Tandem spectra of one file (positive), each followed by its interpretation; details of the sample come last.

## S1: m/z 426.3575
{85.028, 141} = C4H5O2+
{95.086, 6}
{121.101, 5}
{247.244, 5}
{265.253, 7} = C18H33O+
{367.285, 24} = C22H39O4+
{426.357, 999} = C25H48NO4+ precursor
Annotation: Ion formula C25H48NO4+; adduct and structure open. Eluted at 5.0 min.

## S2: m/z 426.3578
{81.070, 5}
{85.028, 189} = C4H5O2+
{95.050, 6}
{95.086, 5}
{114.131, 5}
{121.102, 6}
{122.109, 6}
{135.112, 6}
{137.131, 8} = C10H17+
{144.102, 24} = C7H14NO2+
{255.160, 6}
{265.253, 7}
{283.184, 5}
{301.919, 5}
{326.252, 5}
{336.948, 6}
{367.281, 21} = C22H39O4+
{386.773, 6}
{408.785, 6}
{412.197, 6}
{424.344, 5}
{426.357, 999} = C25H48NO4+ precursor
Annotation: CAR 18:1, C25H47NO4, [M+H]+; acylcarnitine by its class-specific fragments. Eluted at 5.0 min.

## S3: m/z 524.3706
{88.039, 100} = C3H6NO2+
{104.106, 150} = C5H14NO+
{105.114, 38}
{106.049, 86} = C3H8NO3+
{125.001, 74}
{155.007, 66}
{166.062, 38}
{173.022, 39}
{184.072, 992} = C5H15NO4P+
{185.078, 101}
{246.908, 23}
{258.109, 51} = C8H21NO6P+
{260.053, 27}
{341.302, 191} = C21H41O3+
{342.304, 60}
{411.753, 22}
{421.267, 33}
{506.381, 27}
{508.304, 56}
{509.310, 44}
{522.351, 30}
{524.370, 999} = C26H55NO7P+ precursor
Annotation: Level 3: LPC 18:0 | C26H54NO7P | [M+H]+. The spectrum gives chain length, not branching or attachment site. Eluted at 5.3 min.

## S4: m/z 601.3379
{98.067, 28}
{98.983, 50} = H4O4P+
{155.013, 54}
{159.075, 27}
{243.026, 25}
{317.060, 27}
{320.878, 49}
{335.036, 28}
{335.073, 44} = C9H20O11P+
{341.223, 38}
{341.305, 999} = C21H41O3+
{341.697, 47}
{342.307, 204}
{343.037, 31}
{353.716, 44}
{358.795, 35}
{421.271, 57} = C21H42O6P+
{436.772, 40}
{552.813, 26}
{565.313, 121} = C27H50O10P+
{583.323, 221} = C27H52O11P+
{598.290, 36}
Annotation: [M+H]+ of LPI 18:0, C27H53O12P. Eluted at 5.4 min.

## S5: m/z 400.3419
{85.028, 154} = C4H5O2+
{86.033, 7}
{144.101, 14} = C7H14NO2+
{239.236, 13} = C16H31O+
{341.269, 37} = C20H37O4+
{342.272, 6}
{400.341, 999} = C23H46NO4+ precursor
Annotation: CAR 16:0, C23H45NO4, [M+H]+; acylcarnitine by its class-specific fragments. Eluted at 4.8 min.

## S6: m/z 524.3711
{124.999, 59} = C2H6O4P+
{184.073, 999} = C5H15NO4P+
{185.075, 34}
{341.304, 100} = C21H41O3+
{524.370, 593} = C26H55NO7P+ precursor
Annotation: Ion formula C26H55NO7P+; adduct and structure open. Likely class: Glycerophospholipids. Eluted at 5.1 min.

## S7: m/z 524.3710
{124.999, 59} = C2H6O4P+
{184.073, 999} = C5H15NO4P+
{185.077, 29}
{341.305, 106} = C21H41O3+
{342.311, 22}
{522.353, 22}
{524.370, 732} = C26H55NO7P+ precursor
Annotation: Ion formula C26H55NO7P+; adduct and structure open. Eluted at 5.1 min.

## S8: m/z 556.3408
{108.057, 80}
{137.097, 104}
{147.087, 119}
{198.969, 86}
{211.141, 83}
{227.017, 80}
{235.105, 86}
{267.068, 95}
{290.243, 86}
{361.166, 119}
{384.327, 89} = C26H42NO+
{415.320, 392} = C27H43O3+
{416.324, 134}
{417.290, 98}
{417.332, 89} = C27H45O3+
{466.096, 71}
{538.267, 80}
{538.329, 285} = C29H49NO6P+
{540.303, 77} = C28H47NO7P+
{544.496, 80}
{554.083, 143}
{556.338, 999} = C29H51NO7P+ precursor
Annotation: Fragments are those of a lysophosphatidylethanolamine. Mass fits LPE 24:5, C29H50NO7P, as [M+H]+. The chain is known only by its carbons and double bonds. Eluted at 5.1 min.

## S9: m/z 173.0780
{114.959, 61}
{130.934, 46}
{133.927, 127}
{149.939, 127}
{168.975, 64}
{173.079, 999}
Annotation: No confident match or formula. Eluted at 4.7 min.

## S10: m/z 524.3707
{86.097, 12}
{104.107, 142} = C5H14NO+
{105.108, 10}
{106.048, 13}
{124.999, 32} = C2H6O4P+
{184.073, 442} = C5H15NO4P+
{185.075, 29}
{341.304, 58} = C21H41O3+
{342.309, 13}
{506.356, 37} = C26H53NO6P+
{508.301, 15}
{524.371, 999} = C26H55NO7P+ precursor
Annotation: [M+H]+ of LPC 18:0, C26H54NO7P (rule-based lipid annotation). Eluted at 5.3 min.

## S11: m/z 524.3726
{125.000, 26}
{184.072, 999} = C5H15NO4P+
{185.077, 78}
{341.306, 151}
{524.369, 529} = C26H55NO7P+ precursor
Annotation: Ion formula C26H55NO7P+; adduct and structure open. Eluted at 5.1 min.

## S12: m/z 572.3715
{86.095, 44} = C5H12N+
{88.039, 38} = C3H6NO2+
{104.107, 153} = C5H14NO+
{106.048, 54}
{124.997, 64}
{133.103, 37}
{155.009, 38} = C3H8O5P+
{184.072, 566} = C5H15NO4P+
{185.077, 47}
{258.112, 45} = C15H16NO3+
{294.242, 32} = C18H32NO2+
{315.263, 41}
{345.939, 32}
{389.097, 28}
{389.261, 56}
{389.301, 240} = C25H41O3+
{390.304, 91}
{402.296, 39}
{521.423, 35}
{556.309, 71}
{557.302, 35}
{572.370, 999} = C30H55NO7P+ precursor
Annotation: LPC 22:4, C30H54NO7P, [M+H]+; lysophosphatidylcholine by its class-specific fragments. Eluted at 4.8 min.

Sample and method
Organism: Mus musculus
Instrument: maXis
Preparation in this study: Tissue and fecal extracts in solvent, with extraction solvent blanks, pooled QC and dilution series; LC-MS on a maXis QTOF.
Study: CalTech murine model autism study
